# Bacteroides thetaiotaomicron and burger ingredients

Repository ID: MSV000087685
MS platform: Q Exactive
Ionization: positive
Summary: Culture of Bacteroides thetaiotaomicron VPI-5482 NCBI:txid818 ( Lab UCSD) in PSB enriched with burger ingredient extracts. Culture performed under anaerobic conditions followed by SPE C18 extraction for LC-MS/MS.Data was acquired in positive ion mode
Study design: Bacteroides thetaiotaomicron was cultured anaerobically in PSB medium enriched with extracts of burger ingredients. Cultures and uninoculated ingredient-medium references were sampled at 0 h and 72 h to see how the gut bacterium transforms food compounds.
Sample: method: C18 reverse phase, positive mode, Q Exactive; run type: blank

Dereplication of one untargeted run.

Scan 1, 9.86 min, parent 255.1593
strong (>30%): 195.138 [C12H19O2+]
medium (5-30%): 57.070 [C4H9+] 95.086 [C7H11+] 109.101 [C8H13+] 137.096 [C9H13O+] 139.075 [C8H11O2+] 149.133 [C11H17+] 151.148 [C11H19+] 167.143 [C11H19O+] 255.160 [C14H23O4+ (precursor)]
weak (<5%): 123.081 [C8H11O+] 125.096 [C8H13O+] 191.143 [C13H19O+]
ID: Ion formula C14H23O4+; adduct and structure open.

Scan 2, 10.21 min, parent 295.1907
strong (>30%): 57.070 [C4H9+] 83.086 [C6H11+] 101.024 [C4H5O3+] 137.060 [C8H9O2+] 165.055 [C9H9O3+] 175.112 [C12H15O+] 179.107 [C11H15O2+] 183.065 [C9H11O4+] 193.123 [C12H17O2+] 221.118 [C13H17O3+] 239.128 [C13H19O4+] 267.196 [C16H27O3+] 277.217
medium (5-30%): 249.186 [C16H25O2+]
ID: Ion formula C17H27O4+; adduct and structure open.

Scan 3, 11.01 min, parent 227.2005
strong (>30%): 69.070 [C5H9+] 83.086 [C6H11+] 95.086 [C7H11+] 107.086 [C8H11+] 109.101 [C8H13+] 121.101 [C9H13+] 123.117 [C9H15+] 135.117 149.133 [C11H17+] 151.148 [C11H19+] 191.180 [C14H23+]
medium (5-30%): 55.055 [C4H7+] 81.070 [C6H9+] 85.065 [C5H9O+]
ID: Ion formula C14H27O2+; adduct and structure open.

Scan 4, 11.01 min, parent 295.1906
strong (>30%): 57.070 [C4H9+] 83.086 [C6H11+] 101.023 [C4H5O3+] 133.101 [C10H13+] 175.112 [C12H15O+] 179.107 [C11H15O2+] 193.122 [C12H17O2+] 221.118 [C13H17O3+] 230.967 239.127 [C13H19O4+] 248.977 267.196 [C16H27O3+] 277.217 295.190 [C17H27O4+ (precursor)]
ID: Ion formula C17H27O4+; adduct and structure open.

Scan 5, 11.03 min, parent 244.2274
strong (>30%): 95.086 [C7H11+] 109.101 [C8H13+] 121.101 [C9H13+] 135.117 149.133 [C11H17+] 151.148 [C11H19+] 191.180 [C14H23+] 227.201 [C14H27O2+]
medium (5-30%): 69.070 [C5H9+] 83.086 [C6H11+] 85.065 [C5H9O+] 107.086 [C8H11+] 123.117 [C9H15+] 226.181
ID: Ion formula C14H30NO2+; adduct and structure open.

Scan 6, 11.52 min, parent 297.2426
strong (>30%): 95.086 [C7H11+] 109.101 [C8H13+] 279.232 [C18H31O2+]
medium (5-30%): 69.070 [C5H9+] 71.086 [C5H11+] 81.070 [C6H9+] 121.101 [C9H13+] 123.117 [C9H15+] 137.096 [C9H13O+] 149.133 [C11H17+] 233.226 [C17H29+] 256.264 261.222 [C18H29O+] 297.241 [C18H33O3+ (precursor)]
ID: Ion formula C18H33O3+; adduct and structure open.

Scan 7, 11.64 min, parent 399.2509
strong (>30%): 55.055 [C4H7+] 57.070 [C4H9+ from *CCCC] 83.086 [C6H11+] 101.096 [C6H13O+ from *CCOCCCC] 199.073 [C6H16O5P+] 299.162 [C12H28O6P+ from *OP(=O)(OCCOCCCC)OCCOCCCC]
medium (5-30%): 59.050 [C3H7O+] 74.097 98.984 [H4O4P+] 101.060 [C5H9O2+] 111.045 [C6H7O2+] 125.000 [C2H6O4P+] 143.011 [C2H8O5P+] 399.256
ID: Tri(butoxyethyl)phosphate, CCCCOCCOP(=O)(OCCOCCCC)OCCOCCCC; C18H39O7P, [M+H]+. No standard was run. Class: Organic phosphoric acids and derivatives.
Chance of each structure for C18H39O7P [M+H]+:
97% Tri(butoxyethyl)phosphate, CCCCOCCOP(=O)(OCCOCCCC)OCCOCCCC
3% something else

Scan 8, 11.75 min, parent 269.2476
strong (>30%): 69.070 [C5H9+] 83.086 [C6H11+] 95.086 [C7H11+] 109.101 [C8H13+] 123.117 [C9H15+] 137.133 [C10H17+]
medium (5-30%): 97.101 [C7H13+] 111.117 [C8H15+] 121.101 [C9H13+] 127.112 [C8H15O+] 149.133 191.180 [C14H23+] 233.226 [C17H29+] 269.248 [C17H33O2+ (precursor)]
ID: Likely formula C17H32O2 ([M+H]+, ion C17H33O2+).
Chance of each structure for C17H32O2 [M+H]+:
16% CC(O)CC1C(C)(O)CCC2C(C)(C)CCCC21C
84% something else
